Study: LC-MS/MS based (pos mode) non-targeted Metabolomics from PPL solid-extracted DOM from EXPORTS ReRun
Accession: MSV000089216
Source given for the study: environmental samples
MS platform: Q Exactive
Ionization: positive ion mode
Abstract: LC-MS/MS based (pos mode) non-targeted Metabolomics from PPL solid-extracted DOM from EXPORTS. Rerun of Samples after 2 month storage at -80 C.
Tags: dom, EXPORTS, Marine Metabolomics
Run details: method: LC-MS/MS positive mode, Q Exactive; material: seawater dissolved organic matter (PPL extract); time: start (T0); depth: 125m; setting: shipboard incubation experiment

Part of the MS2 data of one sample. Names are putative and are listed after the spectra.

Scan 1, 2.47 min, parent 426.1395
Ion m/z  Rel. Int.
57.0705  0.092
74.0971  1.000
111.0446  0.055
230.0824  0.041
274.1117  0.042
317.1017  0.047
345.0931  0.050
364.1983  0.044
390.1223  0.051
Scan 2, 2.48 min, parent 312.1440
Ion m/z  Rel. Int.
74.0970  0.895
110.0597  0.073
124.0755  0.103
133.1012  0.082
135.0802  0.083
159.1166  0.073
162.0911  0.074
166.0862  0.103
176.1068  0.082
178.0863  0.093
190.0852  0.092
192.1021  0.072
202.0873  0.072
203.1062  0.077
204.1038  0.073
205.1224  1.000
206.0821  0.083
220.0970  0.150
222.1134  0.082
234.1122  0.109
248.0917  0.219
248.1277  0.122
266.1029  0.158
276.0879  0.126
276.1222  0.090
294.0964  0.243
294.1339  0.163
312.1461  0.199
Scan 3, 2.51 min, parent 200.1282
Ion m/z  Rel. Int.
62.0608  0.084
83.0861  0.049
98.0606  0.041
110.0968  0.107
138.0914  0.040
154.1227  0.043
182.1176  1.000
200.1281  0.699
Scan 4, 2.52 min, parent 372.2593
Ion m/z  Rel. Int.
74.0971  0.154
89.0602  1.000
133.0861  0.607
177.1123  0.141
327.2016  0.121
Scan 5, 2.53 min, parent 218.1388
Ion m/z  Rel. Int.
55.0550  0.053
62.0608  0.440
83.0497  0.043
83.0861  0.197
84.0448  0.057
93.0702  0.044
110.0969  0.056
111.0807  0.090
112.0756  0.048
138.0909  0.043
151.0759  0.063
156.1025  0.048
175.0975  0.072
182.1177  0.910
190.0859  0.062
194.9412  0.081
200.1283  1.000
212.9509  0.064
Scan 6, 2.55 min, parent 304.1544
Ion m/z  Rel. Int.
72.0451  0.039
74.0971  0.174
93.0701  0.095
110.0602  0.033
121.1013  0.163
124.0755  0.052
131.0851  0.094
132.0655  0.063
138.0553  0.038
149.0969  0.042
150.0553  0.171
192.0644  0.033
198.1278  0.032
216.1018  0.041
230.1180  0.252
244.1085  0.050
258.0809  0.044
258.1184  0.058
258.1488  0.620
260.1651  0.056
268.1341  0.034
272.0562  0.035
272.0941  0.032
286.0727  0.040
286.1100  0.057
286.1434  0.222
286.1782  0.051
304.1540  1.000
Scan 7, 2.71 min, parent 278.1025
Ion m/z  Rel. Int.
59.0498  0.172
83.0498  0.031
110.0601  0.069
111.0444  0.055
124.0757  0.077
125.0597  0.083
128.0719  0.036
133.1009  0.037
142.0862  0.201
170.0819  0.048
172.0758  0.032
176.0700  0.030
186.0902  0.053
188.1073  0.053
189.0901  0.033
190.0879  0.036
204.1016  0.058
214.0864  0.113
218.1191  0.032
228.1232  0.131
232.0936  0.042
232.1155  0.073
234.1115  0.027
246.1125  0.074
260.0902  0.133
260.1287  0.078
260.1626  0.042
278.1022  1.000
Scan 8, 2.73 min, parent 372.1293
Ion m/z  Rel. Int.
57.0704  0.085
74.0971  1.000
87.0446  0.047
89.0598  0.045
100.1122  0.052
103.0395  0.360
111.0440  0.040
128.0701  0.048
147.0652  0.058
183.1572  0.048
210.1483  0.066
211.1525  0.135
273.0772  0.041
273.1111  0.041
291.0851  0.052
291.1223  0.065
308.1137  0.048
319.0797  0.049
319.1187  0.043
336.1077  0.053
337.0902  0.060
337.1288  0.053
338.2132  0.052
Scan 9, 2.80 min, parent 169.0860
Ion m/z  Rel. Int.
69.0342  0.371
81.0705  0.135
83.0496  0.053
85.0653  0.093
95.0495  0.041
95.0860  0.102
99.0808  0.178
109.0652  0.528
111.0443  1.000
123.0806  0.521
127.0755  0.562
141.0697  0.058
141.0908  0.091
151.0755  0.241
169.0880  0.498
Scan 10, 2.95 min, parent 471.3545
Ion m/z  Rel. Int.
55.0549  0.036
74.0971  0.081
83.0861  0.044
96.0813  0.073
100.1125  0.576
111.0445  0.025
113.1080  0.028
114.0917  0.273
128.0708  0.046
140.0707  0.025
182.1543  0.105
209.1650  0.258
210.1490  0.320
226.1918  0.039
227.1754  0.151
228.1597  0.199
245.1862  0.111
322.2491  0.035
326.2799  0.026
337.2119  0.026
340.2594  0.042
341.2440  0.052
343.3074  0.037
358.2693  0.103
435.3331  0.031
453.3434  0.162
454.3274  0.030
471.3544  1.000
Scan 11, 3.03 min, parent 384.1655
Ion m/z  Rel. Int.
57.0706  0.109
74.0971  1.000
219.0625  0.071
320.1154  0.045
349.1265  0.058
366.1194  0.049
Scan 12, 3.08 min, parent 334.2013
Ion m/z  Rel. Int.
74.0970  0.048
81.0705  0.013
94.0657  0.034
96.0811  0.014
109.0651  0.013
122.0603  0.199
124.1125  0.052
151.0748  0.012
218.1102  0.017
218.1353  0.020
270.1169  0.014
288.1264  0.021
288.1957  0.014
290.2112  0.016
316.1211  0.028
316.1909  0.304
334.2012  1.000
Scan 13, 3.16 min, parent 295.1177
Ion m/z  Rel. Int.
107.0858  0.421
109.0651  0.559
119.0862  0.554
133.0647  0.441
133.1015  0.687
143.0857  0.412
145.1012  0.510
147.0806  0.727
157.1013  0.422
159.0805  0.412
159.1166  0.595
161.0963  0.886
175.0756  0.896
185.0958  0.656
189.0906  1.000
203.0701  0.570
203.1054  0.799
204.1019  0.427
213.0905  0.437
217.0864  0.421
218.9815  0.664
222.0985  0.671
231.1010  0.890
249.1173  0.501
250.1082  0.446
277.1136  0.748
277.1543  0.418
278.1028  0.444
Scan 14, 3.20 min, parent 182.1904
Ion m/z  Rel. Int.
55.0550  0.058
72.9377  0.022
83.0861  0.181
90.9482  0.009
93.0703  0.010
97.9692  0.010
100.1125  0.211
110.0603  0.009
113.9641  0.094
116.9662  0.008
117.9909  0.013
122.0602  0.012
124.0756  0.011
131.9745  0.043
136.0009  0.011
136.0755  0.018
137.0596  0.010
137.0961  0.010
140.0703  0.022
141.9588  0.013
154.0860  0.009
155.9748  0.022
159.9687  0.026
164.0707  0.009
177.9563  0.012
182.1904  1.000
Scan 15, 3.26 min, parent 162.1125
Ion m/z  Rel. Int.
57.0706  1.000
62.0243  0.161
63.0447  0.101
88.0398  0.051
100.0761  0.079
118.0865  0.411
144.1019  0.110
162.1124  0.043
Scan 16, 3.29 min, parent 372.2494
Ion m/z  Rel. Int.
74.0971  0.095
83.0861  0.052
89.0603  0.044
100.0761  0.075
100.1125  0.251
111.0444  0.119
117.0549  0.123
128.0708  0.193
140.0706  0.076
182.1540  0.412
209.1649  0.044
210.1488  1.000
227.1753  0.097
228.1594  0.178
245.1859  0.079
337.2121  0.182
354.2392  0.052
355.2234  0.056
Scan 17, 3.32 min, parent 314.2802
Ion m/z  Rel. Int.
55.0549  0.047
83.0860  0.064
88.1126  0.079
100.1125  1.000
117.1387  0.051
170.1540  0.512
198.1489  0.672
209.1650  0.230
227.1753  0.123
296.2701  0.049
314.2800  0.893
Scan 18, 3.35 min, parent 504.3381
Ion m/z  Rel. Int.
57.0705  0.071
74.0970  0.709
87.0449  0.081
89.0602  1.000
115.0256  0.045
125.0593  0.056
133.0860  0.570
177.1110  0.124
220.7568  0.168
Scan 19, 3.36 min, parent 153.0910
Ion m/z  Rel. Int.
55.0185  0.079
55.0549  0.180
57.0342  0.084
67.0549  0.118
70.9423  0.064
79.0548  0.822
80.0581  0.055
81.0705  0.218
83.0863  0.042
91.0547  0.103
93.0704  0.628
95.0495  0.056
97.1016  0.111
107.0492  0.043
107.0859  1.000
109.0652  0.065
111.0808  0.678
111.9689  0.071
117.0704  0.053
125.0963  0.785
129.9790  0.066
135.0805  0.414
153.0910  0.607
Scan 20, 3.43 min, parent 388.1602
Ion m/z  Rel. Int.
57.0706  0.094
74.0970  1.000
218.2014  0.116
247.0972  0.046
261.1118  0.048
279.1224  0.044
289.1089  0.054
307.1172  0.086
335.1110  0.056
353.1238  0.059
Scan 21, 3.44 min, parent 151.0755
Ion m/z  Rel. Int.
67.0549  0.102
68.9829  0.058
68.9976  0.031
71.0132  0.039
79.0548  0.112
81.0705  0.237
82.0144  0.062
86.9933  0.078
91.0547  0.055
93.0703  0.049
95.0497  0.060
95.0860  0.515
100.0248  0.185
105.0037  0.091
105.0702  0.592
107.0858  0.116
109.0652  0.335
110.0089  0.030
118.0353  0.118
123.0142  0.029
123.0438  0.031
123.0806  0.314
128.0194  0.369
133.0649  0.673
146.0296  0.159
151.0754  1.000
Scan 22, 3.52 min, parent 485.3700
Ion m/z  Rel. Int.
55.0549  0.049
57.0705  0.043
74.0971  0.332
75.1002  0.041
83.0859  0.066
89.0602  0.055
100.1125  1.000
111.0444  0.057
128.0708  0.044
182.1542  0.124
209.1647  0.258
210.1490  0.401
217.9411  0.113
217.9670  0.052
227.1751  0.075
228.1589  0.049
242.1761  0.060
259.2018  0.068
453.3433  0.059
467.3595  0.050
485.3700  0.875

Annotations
1 (426.1395): Composition C19H24NO10+; not identified further. Another ion of the same compound would help confirm this.
Fragment ions: 230.0824 C13H12NO3+; 111.0446 C6H7O2+; 74.0971 C4H12N+; 57.0705 C4H9+
2 (312.1440): Composition C15H22NO6+; not identified further.
Possible structures for C15H21NO6 [M+H]+ (probability): Domoic acid, CC(=CC=CC(C)C(=O)O)C1CNC(C(=O)O)C1CC(=O)O: 9%; CC(C)CC(NC(Cc1ccc(O)c(O)c1)C(=O)O)C(=O)O: 6%; O=C(O)CC(C(=O)O)N(C(=O)C1CCCCC1)C(=O)C1CC1 (in silico): 3%; not listed: 82%
Fragment ions: 312.1461 precursor; 294.1339 C15H20NO5+ loss of H2O; 266.1029 C13H16NO5+ loss of C2H6O; 248.0917 C13H14NO4+ loss of C2H8O2; 234.1122 C13H16NO3+ loss of C2H6O3; 222.1134 C12H16NO3+ loss of C3H6O3; 220.0970 C12H14NO3+ loss of C3H8O3; 206.0821 C11H12NO3+; 205.1224 C13H17O2+; 202.0873 C12H12NO2+; 192.1021 C11H14NO2+; 178.0863 C10H12NO2+; 176.1068 C11H14NO+; 166.0862 C9H12NO2+; 162.0911 C10H12NO+; 159.1166 C12H15+; 135.0802 C9H11O+; 133.1012 C10H13+; 124.0755 C7H10NO+; 110.0597 C6H8NO+; 74.0970 C4H12N+
3 (200.1282): Composition C10H18NO3+; not identified further. Possibly an in-source product of 5.
Fragment ions: 200.1281 precursor; 182.1176 C10H16NO2+ loss of H2O; 154.1227 C9H16NO+ loss of CH2O2; 138.0914 C8H12NO+ loss of C2H6O2; 110.0968 C7H12N+ loss of C3H6O3; 98.0606 C5H8NO+; 83.0861 C6H11+; 62.0608 C2H8NO+
4 (372.2593): C16H38NO8+; most likely C16H34O8 as [M+NH4]+. No structure assigned. Likely class: Organooxygen compounds.
Possible structures for C16H34O8 [M+NH4]+ (probability): CCOCCOCCOCCOCCOCCOCCOCCO: 30%; not listed: 70%
Fragment ions: 327.2016 C14H31O8+ loss of C2H7N; 177.1123 C8H17O4+; 133.0861 C6H13O3+; 89.0602 C4H9O2+
5 (218.1388): Composition C10H20NO4+; not identified further.
Fragment ions: 200.1283 C10H18NO3+ loss of H2O; 182.1177 C10H16NO2+ loss of 2 H2O; 175.0975 C8H15O4+ loss of C2H5N; 156.1025 C8H14NO2+ loss of C2H6O2; 151.0759 C9H11O2+ loss of CH9NO2; 138.0909 C8H12NO+ loss of C2H8O3; 112.0756 C6H10NO+; 111.0807 C7H11O+; 110.0969 C7H12N+; 93.0702 C7H9+; 84.0448 C4H6NO+; 83.0861 C6H11+; 83.0497 C5H7O+; 62.0608 C2H8NO+; 55.0550 C4H7+
6 (304.1544): C17H22NO4+; most likely C17H21NO4 as [M+H]+. No structure assigned.
Fragment ions: 304.1540 precursor; 268.1341 C17H18NO2+ loss of 2 H2O; 260.1651 C16H22NO2+ loss of CO2; 258.1488 C16H20NO2+ loss of CH2O2; 230.1180 C14H16NO2+ loss of C3H6O2; 216.1018 C13H14NO2+ loss of C4H8O2; 198.1278 C14H16N+; 150.0553 C8H8NO2+; 149.0969 C10H13O+; 138.0553 C7H8NO2+; 132.0655 C5H10NO3+; 131.0851 C10H11+; 124.0755 C7H10NO+; 121.1013 C9H13+; 110.0602 C6H8NO+; 93.0701 C7H9+; 74.0971 C4H12N+; 72.0451 C3H6NO+
7 (278.1025): Composition C14H16NO5+; not identified further.
Fragment ions: 278.1022 precursor; 214.0864 C13H12NO2+ loss of CH2O2 + H2O; 204.1016 C12H14NO2+ loss of C2H2O3; 188.1073 C12H14NO+ loss of C2H2O4; 172.0758 C11H10NO+; 170.0819 C8H12NO3+; 142.0862 C7H12NO2+; 133.1009 C10H13+; 128.0719 C6H10NO2+; 125.0597 C7H9O2+; 124.0757 C7H10NO+; 111.0444 C6H7O2+; 110.0601 C6H8NO+; 83.0498 C5H7O+; 59.0498 C3H7O+
8 (372.1293): Composition C16H22NO9+; not identified further.
Fragment ions: 308.1137 C15H18NO6+ loss of CH2O2 + H2O; 273.0772 C15H13O5+ loss of CH9NO4; 147.0652 C6H11O4+; 111.0440 C6H7O2+; 103.0395 C4H7O3+; 89.0598 C4H9O2+; 87.0446 C4H7O2+; 57.0704 C4H9+
9 (169.0860): Composition C9H13O3+; not identified further.
Possible structures for C9H12O3 [M+H]+ (probability): 3-methyl-2-(3-oxobutyl)-2H-furan-5-one, CC(=O)CCC1OC(=O)C=C1C: 18%; Epoxyoxophorone, CC1(C)CC(=O)C2OC2(C)C1=O: 4%; 2-(3-oxobutyl)cyclopentane-1,3-dione, CC(=O)CCC1C(=O)CCC1=O: 3%; CC(=O)CCC1=C(C)COC1=O (in silico): 3%; not listed: 72%
Fragment ions: 169.0880 precursor; 151.0755 C9H11O2+ loss of H2O; 141.0908 C8H13O2+ loss of CO; 127.0755 C7H11O2+ loss of C2H2O; 123.0806 C8H11O+ loss of CH2O2; 111.0443 C6H7O2+ loss of C3H6O; 109.0652 C7H9O+ loss of C2H4O2; 99.0808 C6H11O+ loss of C3H2O2; 95.0860 C7H11+ loss of C2H2O3; 95.0495 C6H7O+ loss of C3H6O2; 85.0653 C5H9O+ loss of C4H4O2; 83.0496 C5H7O+ loss of C4H6O2; 81.0705 C6H9+ loss of C3H4O3; 69.0342 C4H5O+
10 (471.3545): C24H47N4O5+; most likely C24H46N4O5 as [M+H]+. No structure assigned. Likely class: Fatty Acyls.
Fragment ions: 471.3544 precursor; 435.3331 C24H43N4O3+ loss of 2 H2O; 343.3074 C18H39N4O2+; 341.2440 C18H33N2O4+; 340.2594 C18H34N3O3+; 322.2491 C18H32N3O2+; 245.1862 C12H25N2O3+; 228.1597 C12H22NO3+; 227.1754 C12H23N2O2+; 226.1918 C12H24N3O+; 210.1490 C12H20NO2+; 209.1650 C12H21N2O+; 182.1543 C11H20NO+; 140.0707 C7H10NO2+; 128.0708 C6H10NO2+; 114.0917 C6H12NO+; 113.1080 C6H13N2+; 111.0445 C6H7O2+; 100.1125 C6H14N+; 96.0813 C6H10N+; 83.0861 C6H11+; 74.0971 C4H12N+; 55.0549 C4H7+
11 (384.1655): Composition C18H26NO8+; not identified further.
Fragment ions: 57.0706 C4H9+
12 (334.2013): C19H28NO4+; most likely C19H27NO4 as [M+H]+. No structure assigned.
Fragment ions: 334.2012 precursor; 316.1909 C19H26NO3+ loss of H2O; 288.1957 C18H26NO2+ loss of CH2O2; 151.0748 C9H11O2+; 124.1125 C8H14N+; 122.0603 C7H8NO+; 109.0651 C7H9O+; 96.0811 C6H10N+; 94.0657 C6H8N+; 81.0705 C6H9+; 74.0970 C4H12N+
13 (295.1177): C15H19O6+; most likely C15H18O6 as [M+H]+. No structure assigned.
Fragment ions: 217.0864 C13H13O3+ loss of C2H6O3; 203.0701 C12H11O3+ loss of C3H8O3; 189.0906 C12H13O2+; 185.0958 C13H13O+; 175.0756 C11H11O2+; 161.0963 C11H13O+; 159.1166 C12H15+; 159.0805 C11H11O+; 157.1013 C12H13+; 147.0806 C10H11O+; 145.1012 C11H13+; 143.0857 C11H11+; 133.1015 C10H13+; 133.0647 C9H9O+; 119.0862 C9H11+; 109.0651 C7H9O+; 107.0858 C8H11+
14 (182.1904): Composition C12H24N+; not identified further.
Fragment ions: 182.1904 precursor; 100.1125 C6H14N+ loss of C6H10; 93.0703 C7H9+ loss of C5H15N; 83.0861 C6H11+ loss of C6H13N; 55.0550 C4H7+
15 (162.1125): Composition C7H16NO3+; not identified further. Likely class: Carboxylic acids and derivatives.
Fragment ions: 162.1124 precursor; 144.1019 C7H14NO2+ loss of H2O; 118.0865 C5H12NO2+ loss of C2H4O; 100.0761 C5H10NO+ loss of C2H6O2; 88.0398 C3H6NO2+ loss of C4H10O; 63.0447 C2H7O2+ loss of C5H9NO; 62.0243 CH4NO2+; 57.0706 C4H9+
16 (372.2494): C18H34N3O5+; most likely C18H33N3O5 as [M+H]+. No structure assigned.
Fragment ions: 355.2234 C18H31N2O5+ loss of NH3; 354.2392 C18H32N3O4+ loss of H2O; 245.1859 C12H25N2O3+; 228.1594 C12H22NO3+; 227.1753 C12H23N2O2+; 210.1488 C12H20NO2+; 209.1649 C12H21N2O+; 182.1540 C11H20NO+; 140.0706 C7H10NO2+; 128.0708 C6H10NO2+; 117.0549 C5H9O3+; 111.0444 C6H7O2+; 100.1125 C6H14N+; 100.0761 C5H10NO+; 83.0861 C6H11+; 74.0971 C4H12N+
17 (314.2802): C17H36N3O2+; most likely C17H35N3O2 as [M+H]+. No structure assigned.
Possible structures for C17H35N3O2 [M+H]+ (probability): CCCCCNC(=O)CCCCC(=O)NCCCCCCN (in silico): 20%; not listed: 80%
Fragment ions: 314.2800 precursor; 296.2701 C17H34N3O+ loss of H2O; 227.1753 C12H23N2O2+ loss of C5H13N; 198.1489 C11H20NO2+; 170.1540 C10H20NO+; 117.1387 C6H17N2+; 100.1125 C6H14N+; 88.1126 C5H14N+; 83.0860 C6H11+; 55.0549 C4H7+
18 (504.3381): Composition C22H50NO11+; not identified further. Likely class: Organooxygen compounds.
Fragment ions: 133.0860 C6H13O3+; 125.0593 C7H9O2+; 89.0602 C4H9O2+; 87.0449 C4H7O2+; 57.0705 C4H9+
19 (153.0910): Composition C9H13O2+; not identified further.
Fragment ions: 153.0910 precursor; 135.0805 C9H11O+ loss of H2O; 125.0963 C8H13O+ loss of CO; 117.0704 C9H9+ loss of 2 H2O; 111.0808 C7H11O+ loss of C2H2O; 109.0652 C7H9O+ loss of C2H4O; 107.0859 C8H11+ loss of CH2O2; 107.0492 C7H7O+ loss of C2H6O; 97.1016 C7H13+ loss of C2O2; 95.0495 C6H7O+ loss of C3H6O; 93.0704 C7H9+ loss of C2H4O2; 91.0547 C7H7+ loss of C2H6O2; 83.0863 C6H11+ loss of C3H2O2; 81.0705 C6H9+ loss of C3H4O2; 79.0548 C6H7+ loss of C3H6O2; 67.0549 C5H7+ loss of C4H6O2; 57.0342 C3H5O+ loss of C6H8O; 55.0549 C4H7+ loss of C5H6O2; 55.0185 C3H3O+ loss of C6H10O
20 (388.1602): Composition C17H26NO9+; not identified further.
Fragment ions: 353.1238 C17H21O8+ loss of H2O + NH3; 247.0972 C14H15O4+; 57.0706 C4H9+
21 (151.0755): Composition C9H11O2+; not identified further.
Fragment ions: 151.0754 precursor; 133.0649 C9H9O+ loss of H2O; 123.0806 C8H11O+ loss of CO; 123.0438 C7H7O2+ loss of C2H4; 109.0652 C7H9O+ loss of C2H2O; 107.0858 C8H11+ loss of CO2; 105.0702 C8H9+ loss of CH2O2; 95.0860 C7H11+ loss of C2O2; 95.0497 C6H7O+ loss of C3H4O; 93.0703 C7H9+ loss of C2H2O2; 91.0547 C7H7+ loss of C2H4O2; 81.0705 C6H9+ loss of C3H2O2; 79.0548 C6H7+ loss of C3H4O2; 71.0132 C3H3O2+ loss of C6H8; 68.9976 C3HO2+ loss of C6H10; 67.0549 C5H7+ loss of C4H4O2
22 (485.3700): C25H49N4O5+; most likely C25H48N4O5 as [M+H]+. No structure assigned.
Fragment ions: 485.3700 precursor; 467.3595 C25H47N4O4+ loss of H2O; 259.2018 C13H27N2O3+; 242.1761 C13H24NO3+; 227.1751 C12H23N2O2+; 210.1490 C12H20NO2+; 209.1647 C12H21N2O+; 182.1542 C11H20NO+; 128.0708 C6H10NO2+; 111.0444 C6H7O2+; 100.1125 C6H14N+; 83.0859 C6H11+; 74.0971 C4H12N+; 57.0705 C4H9+; 55.0549 C4H7+
